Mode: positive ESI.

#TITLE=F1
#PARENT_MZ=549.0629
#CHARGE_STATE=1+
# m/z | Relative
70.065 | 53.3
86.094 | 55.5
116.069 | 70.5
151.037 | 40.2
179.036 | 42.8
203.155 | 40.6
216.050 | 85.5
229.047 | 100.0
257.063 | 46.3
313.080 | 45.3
Unknown. RT 241 s.

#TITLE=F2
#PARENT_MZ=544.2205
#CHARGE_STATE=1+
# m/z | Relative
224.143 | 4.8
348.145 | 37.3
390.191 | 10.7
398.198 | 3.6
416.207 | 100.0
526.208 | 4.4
Not annotated. RT 243 s.

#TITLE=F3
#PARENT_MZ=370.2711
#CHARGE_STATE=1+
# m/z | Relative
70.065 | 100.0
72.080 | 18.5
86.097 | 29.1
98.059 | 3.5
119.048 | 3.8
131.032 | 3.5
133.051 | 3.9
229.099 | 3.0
Ion C19H36N3O4+, likely [M+H]+ of C19H35N3O4; structure open. Confidence 0.96. RT 244 s.

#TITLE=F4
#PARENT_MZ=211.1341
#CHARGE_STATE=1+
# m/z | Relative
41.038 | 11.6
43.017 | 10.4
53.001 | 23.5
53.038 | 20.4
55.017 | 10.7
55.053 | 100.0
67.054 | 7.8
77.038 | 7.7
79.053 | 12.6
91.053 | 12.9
Ion C12H19O3+, likely [M+H]+ of C12H18O3; structure open. Confidence 0.74. RT 248 s.

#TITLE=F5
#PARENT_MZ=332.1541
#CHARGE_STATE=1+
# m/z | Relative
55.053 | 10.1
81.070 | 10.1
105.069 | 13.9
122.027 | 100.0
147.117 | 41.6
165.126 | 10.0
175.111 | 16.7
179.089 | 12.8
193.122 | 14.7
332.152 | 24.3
Ion C15H26NO5S+, likely [M+H]+ of C15H25NO5S; structure open. Class: Carboxylic acids and derivatives. Confidence 0.91. RT 235 s.

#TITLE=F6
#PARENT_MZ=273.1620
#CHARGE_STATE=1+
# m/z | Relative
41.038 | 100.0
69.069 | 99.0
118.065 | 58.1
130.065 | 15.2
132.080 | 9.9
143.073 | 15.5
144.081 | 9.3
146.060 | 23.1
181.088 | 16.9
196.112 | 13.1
The ion is C16H21N2O2+. Confidence 0.91. RT 253 s.
Chance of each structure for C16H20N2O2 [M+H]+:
- 2-amino-3-[1-(3-methylbut-2-enyl)indol-3-yl]propanoic acid, CC(C)=CCn1cc(CC(N)C(=O)O)c2ccccc21 (4%)
- R-n-dmat, C=CC(C)(C)n1cc(CC(N)C(=O)O)c2ccccc21 (4%)
- CC(C)=CCc1cccc2[nH]cc(CC(N)C(=O)O)c12 (4%)
- other (88%)

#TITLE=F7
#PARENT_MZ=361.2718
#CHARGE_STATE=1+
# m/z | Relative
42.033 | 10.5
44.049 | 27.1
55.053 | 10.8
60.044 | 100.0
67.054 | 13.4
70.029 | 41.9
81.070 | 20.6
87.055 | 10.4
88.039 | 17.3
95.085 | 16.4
Ion C18H37N2O5+, likely [M+H]+ of C18H36N2O5; structure open. Confidence 0.96. RT 250 s.
Chance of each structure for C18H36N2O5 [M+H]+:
- Neoenactin NL1, CCCCCC(O)CCCCCCC(=O)CCN(O)C(=O)C(N)CO (37%)
- other (63%)

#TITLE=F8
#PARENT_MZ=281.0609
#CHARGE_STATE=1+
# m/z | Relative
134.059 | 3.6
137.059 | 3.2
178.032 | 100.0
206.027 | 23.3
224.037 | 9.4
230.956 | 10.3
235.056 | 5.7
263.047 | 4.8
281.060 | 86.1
Ion C12H13N2O4S+, likely [M+H]+ of C12H12N2O4S; structure open. Class: Carboxylic acids and derivatives. Confidence 0.98. RT 240 s.
Chance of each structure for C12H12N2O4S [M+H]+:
- O=C(O)CNC(=O)C1CSC(c2ccccc2O)=N1 (in silico) (15%)
- other (85%)

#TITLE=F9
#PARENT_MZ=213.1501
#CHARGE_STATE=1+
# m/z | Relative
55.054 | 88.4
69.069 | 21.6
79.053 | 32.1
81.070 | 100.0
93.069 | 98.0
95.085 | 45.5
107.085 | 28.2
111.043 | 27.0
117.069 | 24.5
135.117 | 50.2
The ion is C12H21O3+. Confidence 1.00. RT 235 s.

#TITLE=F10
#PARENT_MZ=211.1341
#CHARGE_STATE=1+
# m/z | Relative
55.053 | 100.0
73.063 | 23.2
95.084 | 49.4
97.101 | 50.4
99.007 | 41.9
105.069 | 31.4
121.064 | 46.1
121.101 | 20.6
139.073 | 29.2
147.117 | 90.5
The ion is C12H19O3+. Confidence 1.00. RT 251 s.

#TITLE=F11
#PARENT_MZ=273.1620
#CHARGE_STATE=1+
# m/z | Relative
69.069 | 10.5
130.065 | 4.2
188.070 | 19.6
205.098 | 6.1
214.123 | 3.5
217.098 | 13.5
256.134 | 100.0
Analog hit: Tryptophan butyl ester | CCCCOC(=O)C(N)Cc1c[nH]c2ccccc12 | [M+H]+ | delta +12.0000 | +C. (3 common, 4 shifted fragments) Formula C16H20N2O2, [M+H]+. The scaffold is a hypothesis. RT 253 s.

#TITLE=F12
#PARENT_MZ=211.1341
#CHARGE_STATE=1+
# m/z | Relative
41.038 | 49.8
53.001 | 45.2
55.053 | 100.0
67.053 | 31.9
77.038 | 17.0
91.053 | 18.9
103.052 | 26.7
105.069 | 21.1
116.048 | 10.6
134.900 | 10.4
The ion is C12H19O3+. Confidence 0.99. RT 252 s.

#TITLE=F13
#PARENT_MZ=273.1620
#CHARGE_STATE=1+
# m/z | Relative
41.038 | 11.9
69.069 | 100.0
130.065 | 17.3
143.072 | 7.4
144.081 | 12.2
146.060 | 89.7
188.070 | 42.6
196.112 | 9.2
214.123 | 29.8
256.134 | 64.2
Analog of *NC(Cc1c[nH]c2ccccc12)C(=O)O with * = one 8:1 alkyl chain; mass difference -42.0470, -C3H6. (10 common, 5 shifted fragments) That gives C16H20N2O2 ([M+H]+). The formula is firmer than the structure. RT 253 s.

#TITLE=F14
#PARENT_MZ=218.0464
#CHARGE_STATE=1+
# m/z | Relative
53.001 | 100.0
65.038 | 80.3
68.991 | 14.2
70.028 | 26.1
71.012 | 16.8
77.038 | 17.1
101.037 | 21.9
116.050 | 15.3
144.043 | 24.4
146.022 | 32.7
The ion is C11H8NO4+. This ion alone may not settle the call. Confidence 0.97. RT 238 s.

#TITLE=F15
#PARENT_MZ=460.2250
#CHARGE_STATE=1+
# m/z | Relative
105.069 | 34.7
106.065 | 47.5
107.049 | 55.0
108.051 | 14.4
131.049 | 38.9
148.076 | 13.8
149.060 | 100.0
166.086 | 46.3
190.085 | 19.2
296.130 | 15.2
Ion C27H30N3O4+, likely [M+H]+ of C27H29N3O4; structure open. Class: Carboxylic acids and derivatives. Confidence 0.92. RT 247 s.
Chance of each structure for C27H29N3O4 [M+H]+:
- NC(CC(=O)NC(CC(=O)NC(CC(=O)O)c1ccccc1)c1ccccc1)c1ccccc1 (in silico) (18%)
- other (82%)

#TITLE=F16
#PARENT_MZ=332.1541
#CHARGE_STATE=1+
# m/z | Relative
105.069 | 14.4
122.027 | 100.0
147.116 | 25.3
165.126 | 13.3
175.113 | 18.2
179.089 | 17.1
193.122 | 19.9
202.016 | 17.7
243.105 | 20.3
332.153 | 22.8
Ion C15H26NO5S+, likely [M+H]+ of C15H25NO5S; structure open. Confidence 0.91. RT 234 s.

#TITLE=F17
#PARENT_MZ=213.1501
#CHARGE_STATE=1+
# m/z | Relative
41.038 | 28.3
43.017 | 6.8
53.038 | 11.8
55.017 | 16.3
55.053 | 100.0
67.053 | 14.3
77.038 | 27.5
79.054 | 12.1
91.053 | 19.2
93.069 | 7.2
Ion C12H21O3+, likely [M+H]+ of C12H20O3; structure open. Confidence 0.92. RT 235 s.

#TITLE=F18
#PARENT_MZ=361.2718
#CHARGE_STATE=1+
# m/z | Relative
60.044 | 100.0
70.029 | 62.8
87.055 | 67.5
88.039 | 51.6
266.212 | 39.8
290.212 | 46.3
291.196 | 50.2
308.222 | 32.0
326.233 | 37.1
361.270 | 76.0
Ion C18H37N2O5+, likely [M+H]+ of C18H36N2O5; structure open. Confidence 0.96. RT 249 s.

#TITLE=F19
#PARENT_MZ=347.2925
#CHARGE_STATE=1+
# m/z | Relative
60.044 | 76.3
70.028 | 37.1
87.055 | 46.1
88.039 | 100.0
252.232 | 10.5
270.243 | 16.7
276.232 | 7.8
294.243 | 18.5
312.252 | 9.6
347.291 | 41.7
Ion C18H39N2O4+, likely [M+H]+ of C18H38N2O4; structure open. Confidence 0.93. RT 254 s.

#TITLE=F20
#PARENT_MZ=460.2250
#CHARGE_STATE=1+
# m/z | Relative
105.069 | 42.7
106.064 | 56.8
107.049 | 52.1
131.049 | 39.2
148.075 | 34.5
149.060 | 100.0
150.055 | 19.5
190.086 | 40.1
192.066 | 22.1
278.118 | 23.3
Ion C27H30N3O4+, likely [M+H]+ of C27H29N3O4; structure open. Class: Carboxylic acids and derivatives. Confidence 0.96. RT 245 s.
Chance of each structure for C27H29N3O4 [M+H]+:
- NC(CC(=O)NC(CC(=O)NC(CC(=O)O)c1ccccc1)c1ccccc1)c1ccccc1 (in silico) (18%)
- other (82%)

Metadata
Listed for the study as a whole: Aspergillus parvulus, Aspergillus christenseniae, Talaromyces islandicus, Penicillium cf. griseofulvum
Mass spectrometer: 6545 Q-TOF LC/MS
Project: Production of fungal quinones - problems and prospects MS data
